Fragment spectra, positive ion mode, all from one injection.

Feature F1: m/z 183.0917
77.039	10000 "C6H5+"
63.022	9199 "C5H3+"
51.022	7739 "C4H3+"
127.051	6772
115.055	6377 "C9H7+"
75.024	6118
102.046	4622
140.048	3928 "C10H6N+"
126.047	3823
87.021	3611
Interpretation: Ion C12H11N2+, likely [M+H]+ of C12H10N2; structure open. RT 103 s.
Possible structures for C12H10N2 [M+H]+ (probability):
  5,10-dihydrophenazine, c1ccc2c(c1)Nc1ccccc1N2, p=7%
  9H-carbazol-3-amine, Nc1ccc2[nH]c3ccccc3c2c1, p=5%
  none of these, p=88%

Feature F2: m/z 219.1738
91.053	10000 "C7H7+"
77.038	9487 "C6H5+"
115.054	5449 "C9H7+"
51.023	5088 "C4H3+"
66.041	3225
63.022	2400 "C5H3+"
80.057	2278
78.048	2019
103.055	1862 "C8H7+"
65.039	1589 "C5H5+"
Interpretation: The ion is C15H23O+. RT 106 s.

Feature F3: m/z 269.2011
80.050	10000 "C5H6N+"
107.060	9355 "C6H7N2+"
77.039	5068 "C6H5+"
66.045	4985
167.069	4966
53.038	3945 "C4H5+"
168.079	3340 "C12H10N+"
169.084	2524
166.069	2396
65.037	2352 "C5H5+"
Interpretation: Ion C18H25N2+, likely [M+H]+ of C18H24N2; structure open. Likely class: Organonitrogen compounds. RT 110 s.
Possible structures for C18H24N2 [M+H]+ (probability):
  6PPD, CC(C)CC(C)Nc1ccc(Nc2ccccc2)cc1, p=30%
  4-N-hexan-2-yl-1-N-phenylbenzene-1,4-diamine, CCCCC(C)Nc1ccc(Nc2ccccc2)cc1, p=21%
  4-N-(3-methylpentan-2-yl)-1-N-phenylbenzene-1,4-diamine, CCC(C)C(C)Nc1ccc(Nc2ccccc2)cc1, p=4%
  none of these, p=45%

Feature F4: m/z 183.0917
89.039	10000 "C7H5+"
77.038	8584 "C6H5+"
63.023	8384 "C5H3+"
65.039	6626 "C5H5+"
78.046	6309
51.023	6167 "C4H3+"
140.052	5308
127.054	5151 "C10H7+"
87.022	5103
53.038	4802 "C4H5+"
Interpretation: Ion C12H11N2+, likely [M+H]+ of C12H10N2; structure open. RT 101 s.
Possible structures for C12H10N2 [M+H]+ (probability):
  5,10-dihydrophenazine, c1ccc2c(c1)Nc1ccccc1N2, p=7%
  9H-carbazol-3-amine, Nc1ccc2[nH]c3ccccc3c2c1, p=5%
  none of these, p=88%

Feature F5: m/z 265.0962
140.049	10000 "C10H6N+"
205.076	8403 "C14H9N2+"
113.038	5054 "C9H5+"
151.053	4380 "C12H7+"
178.064	3667 "C13H8N+"
217.075	3230 "C15H9N2+"
177.056	3149
218.081	2507
179.063	2267
115.055	2262 "C9H7+"
Interpretation: Ion C16H13N2O2+, likely [M+H]+ of C16H12N2O2; structure open. RT 75 s.
Possible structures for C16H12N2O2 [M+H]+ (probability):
  Perlolyrine, OCc1ccc(-c2nccc3c2[nH]c2ccccc23)o1, p=22%
  2-(1H-indolizino[8,7-b]indol-2-yl)acetic acid, O=C(O)CC1=Cn2ccc3c4ccccc4nc-3c2C1, p=7%
  [2-(9H-pyrido[3,4-b]indol-1-yl)furan-3-yl]methanol, OCc1ccoc1-c1nccc2c1[nH]c1ccccc12, p=3%
  none of these, p=68%

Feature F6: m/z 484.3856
57.070	10000 "C4H9+"
89.059	6553 "C4H9O2+"
55.054	3074 "C4H7+"
71.085	1669 "C5H11+"
85.099	1122
90.065	826
73.063	823 "C4H9O+"
287.118	656
313.165	399
114.087	307
Interpretation: Ion C24H54NO8+, likely [M+NH4]+ of C24H50O8; structure open. Likely class: Organooxygen compounds. RT 140 s.
Possible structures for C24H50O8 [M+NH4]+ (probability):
  CCCCCCCCCCOCCOCCOCCOCCOCCOCCOCCO, p=50%
  CC(C)CCCCCCCOCCOCCOCCOCCOCCOCCOCCO, p=5%
  CCCCCCCCOCCOCCOCCOCCOCCOCCOCCOCC, p=4%
  none of these, p=41%

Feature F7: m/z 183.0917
77.038	10000 "C6H5+"
63.023	6641 "C5H3+"
113.038	6494 "C9H5+"
89.038	6064 "C7H5+"
51.022	5884 "C4H3+"
137.037	4116
115.052	3938
140.050	3938 "C10H6N+"
127.052	3779
153.058	3225
Interpretation: Ion C12H11N2+, likely [M+H]+ of C12H10N2; structure open. RT 102 s.

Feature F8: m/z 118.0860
58.065	10000 "C3H8N+"
63.022	7856
51.023	7681 "C4H3+"
56.048	4663
65.041	4050
50.015	3894
62.929	2203
72.936	2048
53.038	2046 "C4H5+"
64.930	852
Interpretation: The ion is C5H12NO2+. RT 75 s.

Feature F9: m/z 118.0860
58.065	10000 "C3H8N+"
55.934	4172
51.022	3367 "C4H3+"
56.048	1923
Interpretation: The ion is C5H12NO2+. RT 6 s.

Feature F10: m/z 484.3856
57.070	10000 "C4H9+"
89.058	2739 "C4H9O2+"
71.085	1589 "C5H11+"
58.073	1072
85.099	974
73.063	801 "C4H9O+"
55.053	622 "C4H7+"
395.700	543
56.050	411
59.050	406 "C3H7O+"
Interpretation: Ion C24H54NO8+, likely [M+NH4]+ of C24H50O8; structure open. Likely class: Organooxygen compounds. RT 139 s.
Possible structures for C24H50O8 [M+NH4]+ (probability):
  CCCCCCCCCCOCCOCCOCCOCCOCCOCCOCCO, p=50%
  CC(C)CCCCCCCOCCOCCOCCOCCOCCOCCOCCO, p=5%
  CCCCCCCCOCCOCCOCCOCCOCCOCCOCCOCC, p=4%
  none of these, p=41%

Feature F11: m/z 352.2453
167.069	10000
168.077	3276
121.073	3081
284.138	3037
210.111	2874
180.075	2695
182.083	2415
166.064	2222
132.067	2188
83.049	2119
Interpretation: Unknown. RT 93 s.

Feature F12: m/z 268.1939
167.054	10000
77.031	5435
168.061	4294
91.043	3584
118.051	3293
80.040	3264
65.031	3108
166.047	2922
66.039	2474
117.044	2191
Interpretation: No confident match or formula. RT 112 s.

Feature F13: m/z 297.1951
65.039	10000 "C5H5+"
77.038	7827 "C6H5+"
91.054	5347 "C7H7+"
167.072	5200
80.050	3311 "C5H6N+"
178.065	2915
140.062	2749
93.056	2639
53.039	2379 "C4H5+"
169.076	2223 "C11H9N2+"
Interpretation: Ion C19H25N2O+, likely [M+H]+ of C19H24N2O; structure open. RT 99 s.

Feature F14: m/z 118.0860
58.064	10000 "C3H8N+"
53.002	4075 "C3HO+"
51.022	3311 "C4H3+"
60.042	3020
75.010	2915
65.037	371
Interpretation: The ion is C5H12NO2+. RT 60 s.

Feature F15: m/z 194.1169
51.023	10000 "C4H3+"
77.039	5146 "C6H5+"
63.023	4041 "C5H3+"
114.030	3206
52.940	2925
78.040	2253
108.048	2112
81.961	1827
55.017	1459 "C3H3O+"
81.059	1324
Interpretation: The ion is C11H16NO2+. RT 36 s.

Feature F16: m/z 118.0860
58.066	10000 "C3H8N+"
72.935	3855
61.928	3452
51.023	2778 "C4H3+"
50.015	1755
Interpretation: The ion is C5H12NO2+. RT 62 s.

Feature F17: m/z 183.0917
77.037	10000 "C6H5+"
89.039	9990 "C7H5+"
101.038	8501 "C8H5+"
51.022	8369 "C4H3+"
63.022	7046 "C5H3+"
80.048	6411 "C5H6N+"
127.053	6357 "C10H7+"
75.022	4543
116.047	4504
113.039	4246 "C9H5+"
Interpretation: Ion C12H11N2+, likely [M+H]+ of C12H10N2; structure open. RT 103 s.
Possible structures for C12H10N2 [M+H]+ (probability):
  5,10-dihydrophenazine, c1ccc2c(c1)Nc1ccccc1N2, p=7%
  9H-carbazol-3-amine, Nc1ccc2[nH]c3ccccc3c2c1, p=5%
  none of these, p=88%

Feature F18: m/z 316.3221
57.070	10000 "C4H9+"
70.065	5850 "C4H8N+"
71.067	2086
144.096	1289
143.043	653
312.755	531
89.078	416
85.064	379
205.173	342
65.038	314
Interpretation: The ion is C19H42NO2+. RT 136 s.

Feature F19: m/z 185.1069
53.038	10000 "C4H5+"
80.049	8677 "C5H6N+"
81.055	5210
65.039	3950 "C5H5+"
67.040	3599
54.039	3149
89.038	2664 "C7H5+"
51.025	2559
139.054	2482 "C11H7+"
107.060	2374 "C6H7N2+"
Interpretation: Ion C12H13N2+, likely [M+H]+ of C12H12N2; structure open. RT 108 s.

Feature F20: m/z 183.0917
63.023	10000 "C5H3+"
77.038	5879 "C6H5+"
89.039	5044 "C7H5+"
139.053	3806 "C11H7+"
99.022	3430
80.048	3401 "C5H6N+"
127.056	2546
51.023	2484 "C4H3+"
53.037	2338 "C4H5+"
113.037	1962 "C9H5+"
Interpretation: Ion C12H11N2+, likely [M+H]+ of C12H10N2; structure open. RT 104 s.
Possible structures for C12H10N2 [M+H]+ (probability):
  5,10-dihydrophenazine, c1ccc2c(c1)Nc1ccccc1N2, p=7%
  9H-carbazol-3-amine, Nc1ccc2[nH]c3ccccc3c2c1, p=5%
  none of these, p=88%

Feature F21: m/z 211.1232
65.038	10000 "C5H5+"
77.039	9941 "C6H5+"
139.053	9033 "C11H7+"
51.023	8335 "C4H3+"
167.071	8013
91.054	7002 "C7H7+"
140.054	6943
117.055	6011
166.061	5332
115.055	5308 "C9H7+"
Interpretation: The ion is C14H15N2+. RT 109 s.

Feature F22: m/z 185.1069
80.048	10000 "C5H6N+"
65.039	9478 "C5H5+"
53.038	9229 "C4H5+"
51.022	7021 "C4H3+"
77.038	5747 "C6H5+"
63.023	4688 "C5H3+"
89.038	4312 "C7H5+"
81.056	4285
78.042	4004
140.049	3420 "C10H6N+"
Interpretation: Ion C12H13N2+, likely [M+H]+ of C12H12N2; structure open. RT 109 s.

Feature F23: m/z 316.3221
70.065	10000 "C4H8N+"
57.070	5444 "C4H9+"
71.068	2112
91.056	1223
88.075	1180 "C4H10NO+"
58.073	538
54.034	232
Interpretation: The ion is C19H42NO2+. RT 135 s.

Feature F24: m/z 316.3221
57.070	10000 "C4H9+"
70.064	1960 "C4H8N+"
58.067	1494
62.060	871 "C2H8NO+"
69.031	863
115.054	399
88.022	370
228.087	266
Interpretation: The ion is C19H42NO2+. RT 134 s.
Possible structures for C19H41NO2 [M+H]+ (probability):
  2-[2-hydroxyethyl(pentadecyl)amino]ethanol, CCCCCCCCCCCCCCCN(CCO)CCO, p=26%
  none of these, p=74%

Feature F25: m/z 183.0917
51.023	10000 "C4H3+"
77.037	6528 "C6H5+"
89.037	5220 "C7H5+"
63.023	3804 "C5H3+"
53.038	3181 "C4H5+"
128.059	2908
137.037	2749
127.052	2727 "C10H7+"
103.053	2664 "C8H7+"
126.046	2280
Interpretation: Ion C12H11N2+, likely [M+H]+ of C12H10N2; structure open. RT 103 s.

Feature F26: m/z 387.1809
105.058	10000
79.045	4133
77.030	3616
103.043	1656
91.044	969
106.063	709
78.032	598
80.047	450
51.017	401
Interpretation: Not annotated. RT 122 s.

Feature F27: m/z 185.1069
80.050	10000 "C5H6N+"
53.039	7759 "C4H5+"
51.023	7632 "C4H3+"
77.039	5059 "C6H5+"
65.039	4419 "C5H5+"
66.045	4331
92.050	3833 "C6H6N+"
81.052	2871
63.023	2783 "C5H3+"
139.052	2434 "C11H7+"
Interpretation: Ion C12H13N2+, likely [M+H]+ of C12H12N2; structure open. RT 108 s.

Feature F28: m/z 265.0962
205.074	10000 "C14H9N2+"
140.048	5283 "C10H6N+"
178.065	4805 "C13H8N+"
206.082	4285
218.079	3484
115.054	2878 "C9H7+"
113.038	2803 "C9H5+"
141.055	2336
203.062	1854
168.070	1711
Interpretation: Ion C16H13N2O2+, likely [M+H]+ of C16H12N2O2; structure open. RT 76 s.
Possible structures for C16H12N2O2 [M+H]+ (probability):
  Perlolyrine, OCc1ccc(-c2nccc3c2[nH]c2ccccc23)o1, p=21%
  2-(1H-indolizino[8,7-b]indol-2-yl)acetic acid, O=C(O)CC1=Cn2ccc3c4ccccc4nc-3c2C1, p=7%
  [2-(9H-pyrido[3,4-b]indol-1-yl)furan-3-yl]methanol, OCc1ccoc1-c1nccc2c1[nH]c1ccccc12, p=3%
  none of these, p=69%

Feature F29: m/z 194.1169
58.065	10000 "C3H8N+"
51.023	8765 "C4H3+"
107.047	7275
77.037	4197 "C6H5+"
76.031	4187
89.039	3767 "C7H5+"
78.043	2323
81.031	2307
64.027	2075
90.048	1931
Interpretation: The ion is C11H16NO2+. RT 40 s.

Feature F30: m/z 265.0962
140.048	10000 "C10H6N+"
205.076	9043 "C14H9N2+"
178.063	4443 "C13H8N+"
151.054	3652 "C12H7+"
206.080	2729
179.057	2502
115.053	2343 "C9H7+"
218.085	2241
114.033	2167
152.057	1987
Interpretation: Ion C16H13N2O2+, likely [M+H]+ of C16H12N2O2; structure open. RT 77 s.
Possible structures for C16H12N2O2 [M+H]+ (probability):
  Perlolyrine, OCc1ccc(-c2nccc3c2[nH]c2ccccc23)o1, p=21%
  2-(1H-indolizino[8,7-b]indol-2-yl)acetic acid, O=C(O)CC1=Cn2ccc3c4ccccc4nc-3c2C1, p=7%
  [2-(9H-pyrido[3,4-b]indol-1-yl)furan-3-yl]methanol, OCc1ccoc1-c1nccc2c1[nH]c1ccccc12, p=3%
  none of these, p=69%

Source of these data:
Sample origin: Antarctic bacteria
Mass spectrometer: Agilent QTOF
Preparation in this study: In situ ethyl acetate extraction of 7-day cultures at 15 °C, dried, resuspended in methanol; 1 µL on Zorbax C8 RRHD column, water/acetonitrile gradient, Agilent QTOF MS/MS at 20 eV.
Medium: ISP4
Project: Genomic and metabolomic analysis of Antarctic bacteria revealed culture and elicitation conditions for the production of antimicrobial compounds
Keywords: Metabolome, Antarctic, Bacteria
Accession: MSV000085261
